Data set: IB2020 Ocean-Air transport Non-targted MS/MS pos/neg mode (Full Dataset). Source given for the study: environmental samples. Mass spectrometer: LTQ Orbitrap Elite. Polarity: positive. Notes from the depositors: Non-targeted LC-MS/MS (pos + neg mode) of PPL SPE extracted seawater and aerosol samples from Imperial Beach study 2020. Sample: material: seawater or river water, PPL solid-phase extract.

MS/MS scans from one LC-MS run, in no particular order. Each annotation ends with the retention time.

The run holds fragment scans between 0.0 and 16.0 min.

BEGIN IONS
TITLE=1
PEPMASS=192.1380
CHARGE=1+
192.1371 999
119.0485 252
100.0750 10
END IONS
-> Composition C12H18NO+; not identified further. Observed at 6.9 min.
Fragment ions: 119.0485 C8H7O+ (C4H11N lost) | 192.1371 precursor

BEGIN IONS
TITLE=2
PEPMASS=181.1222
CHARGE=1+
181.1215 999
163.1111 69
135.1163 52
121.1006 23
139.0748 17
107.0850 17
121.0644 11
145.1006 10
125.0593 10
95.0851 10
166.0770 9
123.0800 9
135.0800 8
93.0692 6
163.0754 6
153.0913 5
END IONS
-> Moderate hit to Dihydroactinidiolide, C1(C)(C)CCCC2(C)OC(=O)C=C12; C11H16O2 as [M+H]+. The formula is firmer than the structure. Belongs to Organoheterocyclic compounds > Benzofurans. Observed at 6.8 min.
Fragment ions: 93.0692 C7H9+ (C4H8O2 lost) | 95.0851 C7H11+ (C4H6O2 lost) | 107.0850 C8H11+ (C3H6O2 lost) | 121.1006 C9H13+ (C2H4O2 lost) | 123.0800 C8H11O+ (C3H6O lost) | 125.0593 C7H9O2+ (C4H8 lost) | 135.1163 C10H15+ (CH2O2 lost) | 139.0748 C8H11O2+ (C3H6 lost) | 145.1006 C11H13+ (2 H2O lost) | 163.1111 C11H15O+ (H2O lost) | 181.1215 precursor

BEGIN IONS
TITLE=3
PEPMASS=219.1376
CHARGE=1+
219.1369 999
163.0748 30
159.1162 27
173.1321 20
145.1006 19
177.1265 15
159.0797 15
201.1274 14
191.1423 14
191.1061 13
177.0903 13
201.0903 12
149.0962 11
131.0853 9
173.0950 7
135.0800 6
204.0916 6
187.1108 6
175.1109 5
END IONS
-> Composition C14H19O2+; not identified further. Observed at 7.8 min.
Fragment ions: 131.0853 C10H11+ (C4H8O2 lost) | 135.0800 C9H11O+ (C5H8O lost) | 145.1006 C11H13+ (C3H6O2 lost) | 149.0962 C10H13O+ (C4H6O lost) | 159.0797 C11H11O+ (C3H8O lost) | 159.1162 C12H15+ (C2H4O2 lost) | 163.0748 C10H11O2+ (C4H8 lost) | 173.0950 C12H13O+ (C2H6O lost) | 173.1321 C13H17+ (CH2O2 lost) | 175.1109 C12H15O+ (C2H4O lost) | 177.0903 C11H13O2+ (C3H6 lost) | 177.1265 C12H17O+ (C2H2O lost) | 187.1108 C13H15O+ (CH4O lost) | 191.1061 C12H15O2+ (C2H4 lost) | 191.1423 C13H19O+ (CO lost) | 201.1274 C14H17O+ (H2O lost) | 219.1369 precursor

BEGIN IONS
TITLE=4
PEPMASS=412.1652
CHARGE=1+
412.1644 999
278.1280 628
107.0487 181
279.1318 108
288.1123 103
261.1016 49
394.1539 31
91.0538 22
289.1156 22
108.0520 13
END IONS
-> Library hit: Coelenteramide; C25H21N3O3; [M+H]+; O=C(Cc1ccc(O)cc1)Nc1ncc(-c2ccc(O)cc2)nc1Cc1ccccc1. Compound class: Benzenoids > Benzene and substituted derivatives. Observed at 6.8 min.
Fragment ions: 91.0538 C7H7+ benzyl/tropylium | 107.0487 C7H7O+ hydroxybenzyl | 261.1016 C17H13N2O+ (*c1ncc(-c2ccc(O)cc2)nc1Cc1ccccc1) | 278.1280 C17H16N3O+ (*Nc1ncc(-c2ccc(O)cc2)nc1Cc1ccccc1) | 288.1123 C18H14N3O+ (C7H8O2 lost) | 394.1539 C25H20N3O2+ (H2O lost) | 412.1644 precursor

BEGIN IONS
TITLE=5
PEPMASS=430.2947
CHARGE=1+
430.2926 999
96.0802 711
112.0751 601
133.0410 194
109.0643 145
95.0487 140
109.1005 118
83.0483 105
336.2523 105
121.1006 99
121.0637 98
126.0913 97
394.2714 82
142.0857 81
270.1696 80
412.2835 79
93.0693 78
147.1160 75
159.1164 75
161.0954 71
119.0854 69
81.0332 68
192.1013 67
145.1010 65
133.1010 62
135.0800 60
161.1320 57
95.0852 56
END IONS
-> Composition C26H40NO4+; not identified further. Observed at 7.0 min.
Fragment ions: 81.0332 C5H5O+ | 83.0483 C5H7O+ | 93.0693 C7H9+ | 95.0487 C6H7O+ | 95.0852 C7H11+ | 96.0802 C6H10N+ | 109.0643 C7H9O+ | 109.1005 C8H13+ | 112.0751 C6H10NO+ | 119.0854 C9H11+ | 121.0637 C8H9O+ | 121.1006 C9H13+ | 126.0913 C7H12NO+ | 133.1010 C10H13+ | 135.0800 C9H11O+ | 142.0857 C7H12NO2+ | 145.1010 C11H13+ | 147.1160 C11H15+ | 159.1164 C12H15+ | 161.0954 C11H13O+ | 161.1320 C12H17+ | 192.1013 C11H14NO2+ | 270.1696 C14H24NO4+ (C12H16 lost) | 336.2523 C20H34NO3+ (C6H6O lost) | 394.2714 C26H36NO2+ (2 H2O lost) | 412.2835 C26H38NO3+ (H2O lost) | 430.2926 precursor

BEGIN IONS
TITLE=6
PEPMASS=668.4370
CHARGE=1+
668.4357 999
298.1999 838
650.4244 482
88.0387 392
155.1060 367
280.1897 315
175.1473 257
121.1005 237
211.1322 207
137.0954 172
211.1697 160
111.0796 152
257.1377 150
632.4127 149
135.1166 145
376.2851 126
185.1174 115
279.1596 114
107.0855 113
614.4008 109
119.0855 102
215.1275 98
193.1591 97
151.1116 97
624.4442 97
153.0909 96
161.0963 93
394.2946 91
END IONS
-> Composition C36H62NO10+; not identified further. Observed at 7.2 min.
Fragment ions: 88.0387 C3H6NO2+ | 107.0855 C8H11+ | 111.0796 C7H11O+ | 119.0855 C9H11+ | 121.1005 C9H13+ | 135.1166 C10H15+ | 137.0954 C9H13O+ | 151.1116 C10H15O+ | 153.0909 C9H13O2+ | 155.1060 C9H15O2+ | 161.0963 C11H13O+ | 175.1473 C13H19+ | 211.1322 C12H19O3+ | 215.1275 C11H19O4+ | 257.1377 C13H21O5+ | 279.1596 C19H21NO+• | 280.1897 C16H26NO3+ | 298.1999 C16H28NO4+ | 394.2946 C23H40NO4+ | 614.4008 C36H56NO7+ (3 H2O lost) | 624.4442 C35H62NO8+ (CO2 lost) | 632.4127 C36H58NO8+ (2 H2O lost) | 650.4244 C36H60NO9+ (H2O lost) | 668.4357 precursor

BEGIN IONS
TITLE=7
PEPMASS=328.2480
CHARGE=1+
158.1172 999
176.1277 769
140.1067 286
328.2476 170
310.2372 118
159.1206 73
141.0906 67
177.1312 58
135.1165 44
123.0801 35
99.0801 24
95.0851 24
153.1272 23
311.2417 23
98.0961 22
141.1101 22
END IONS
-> C18H33NO4, [M+H]+, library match (level 2). SMILES CC(C)CC1NC(=O)CCCCCCCC(C)OC(=O)CC1O A positional isomer or stereoisomer could give the same spectrum. Observed at 7.8 min.
Fragment ions: 123.0801 C8H11O+ | 135.1165 C10H15+ (C8H19NO4 lost) | 140.1067 C8H14NO+ (C10H20O3 lost) | 158.1172 C8H16NO2+ (C10H18O2 lost) | 176.1277 C8H18NO3+ (C10H16O lost) | 310.2372 C18H32NO3+ (H2O lost) | 328.2476 precursor

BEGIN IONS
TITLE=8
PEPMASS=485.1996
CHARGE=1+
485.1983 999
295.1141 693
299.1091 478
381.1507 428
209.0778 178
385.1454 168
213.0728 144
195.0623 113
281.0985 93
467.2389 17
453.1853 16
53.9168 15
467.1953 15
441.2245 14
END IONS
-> Ion C21H34NaO11+, likely [M+Na]+ of C21H34O11; structure open. Likely class: Carboxylic acids and derivatives. Observed at 7.5 min.
Possible structures for C21H34O11 [M+Na]+ (probability): COC(=O)CC(C)OC(=O)CC(C)OC(=O)CC(C)OC(=O)CC(C)OC(=O)CC(C)O (in silico), p=23% | not listed, p=77%
Fragment ions: 195.0623 C8H12NaO4+ | 209.0778 C9H14NaO4+ | 213.0728 C8H14NaO5+ | 281.0985 C12H18NaO6+ | 295.1141 C13H20NaO6+ (C8H14O5 lost) | 299.1091 C12H20NaO7+ (C9H14O4 lost) | 381.1507 C17H26NaO8+ (C4H8O3 lost) | 385.1454 C16H26NaO9+ (C5H8O2 lost) | 485.1983 precursor

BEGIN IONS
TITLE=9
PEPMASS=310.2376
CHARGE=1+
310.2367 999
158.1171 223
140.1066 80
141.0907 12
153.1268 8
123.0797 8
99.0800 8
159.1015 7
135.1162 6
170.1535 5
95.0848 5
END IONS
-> Composition C18H32NO3+; not identified further. Observed at 7.9 min.
Fragment ions: 140.1066 C8H14NO+ (C10H18O2 lost) | 141.0907 C8H13O2+ (C10H19NO lost) | 158.1171 C8H16NO2+ (C10H16O lost) | 310.2367 precursor

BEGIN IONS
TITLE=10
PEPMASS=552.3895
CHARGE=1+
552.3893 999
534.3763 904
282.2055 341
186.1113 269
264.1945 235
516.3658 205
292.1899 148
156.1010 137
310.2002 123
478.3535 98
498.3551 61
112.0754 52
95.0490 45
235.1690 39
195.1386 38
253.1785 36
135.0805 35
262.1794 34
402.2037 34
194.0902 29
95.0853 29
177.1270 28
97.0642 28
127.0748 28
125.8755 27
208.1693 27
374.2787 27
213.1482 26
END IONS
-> Composition C31H54NO7+; not identified further. Observed at 7.7 min.
Fragment ions: 95.0490 C6H7O+ | 112.0754 C6H10NO+ | 156.1010 C8H14NO2+ | 186.1113 C9H16NO3+ | 235.1690 C15H23O2+ | 253.1785 C15H25O3+ | 264.1945 C16H26NO2+ | 282.2055 C16H28NO3+ | 292.1899 C17H26NO3+ | 310.2002 C17H28NO4+ | 498.3551 C31H48NO4+ (3 H2O lost) | 516.3658 C31H50NO5+ (2 H2O lost) | 534.3763 C31H52NO6+ (H2O lost) | 552.3893 precursor

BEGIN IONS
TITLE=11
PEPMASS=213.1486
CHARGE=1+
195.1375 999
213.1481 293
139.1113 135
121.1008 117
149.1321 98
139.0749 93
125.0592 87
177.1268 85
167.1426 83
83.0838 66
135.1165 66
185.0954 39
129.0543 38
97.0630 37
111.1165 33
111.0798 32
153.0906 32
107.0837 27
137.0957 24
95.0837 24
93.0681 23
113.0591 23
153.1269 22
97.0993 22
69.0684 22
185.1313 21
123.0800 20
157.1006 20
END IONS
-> Ion C12H21O3+, likely [M+H]+ of C12H20O3; structure open. Observed at 7.5 min.
Possible structures for C12H20O3 [M+H]+ (probability): 5-hexyl-4-hydroxy-3,5-dimethylfuran-2-one, CCCCCCC1(C)OC(=O)C(C)=C1O, p=8% | CCCC(C)C1OC(=O)C(C)C(=O)C1C (in silico), p=4% | Alkyldihydropyrone D, CC1=C(O)CC(CCCC(C)C)OC1=O, p=3% | not listed, p=85%
Fragment ions: 121.1008 C9H13+ (C3H8O3 lost) | 125.0592 C7H9O2+ (C5H12O lost) | 135.1165 C10H15+ (C2H6O3 lost) | 139.0749 C8H11O2+ (C4H10O lost) | 139.1113 C9H15O+ (C3H6O2 lost) | 149.1321 C11H17+ (CH2O2 + H2O lost) | 167.1426 C11H19O+ (CH2O2 lost) | 177.1268 C12H17O+ (2 H2O lost) | 195.1375 C12H19O2+ (H2O lost) | 213.1481 precursor

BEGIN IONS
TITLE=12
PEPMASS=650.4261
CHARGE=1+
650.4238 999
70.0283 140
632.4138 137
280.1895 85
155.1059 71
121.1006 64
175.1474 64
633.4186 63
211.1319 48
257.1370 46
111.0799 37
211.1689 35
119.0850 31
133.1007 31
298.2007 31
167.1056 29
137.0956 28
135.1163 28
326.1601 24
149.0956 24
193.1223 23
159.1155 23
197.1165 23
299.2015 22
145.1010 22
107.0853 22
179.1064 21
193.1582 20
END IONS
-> Best ion formula, uncertain: C36H60NO9+. Observed at 7.4 min.
Fragment ions: 70.0283 C3H4NO+ | 107.0853 C8H11+ | 111.0799 C7H11O+ | 119.0850 C9H11+ | 121.1006 C9H13+ | 133.1007 C10H13+ | 135.1163 C10H15+ | 137.0956 C9H13O+ | 145.1010 C11H13+ | 149.0956 C10H13O+ | 155.1059 C9H15O2+ | 159.1155 C12H15+ | 167.1056 C10H15O2+ | 175.1474 C13H19+ | 179.1064 C11H15O2+ | 193.1223 C12H17O2+ | 193.1582 C13H21O+ | 197.1165 C11H17O3+ | 211.1319 C12H19O3+ | 211.1689 C13H23O2+ | 257.1370 C13H21O5+ | 280.1895 C16H26NO3+ | 298.2007 C16H28NO4+ | 632.4138 C36H58NO8+ (H2O lost) | 650.4238 precursor
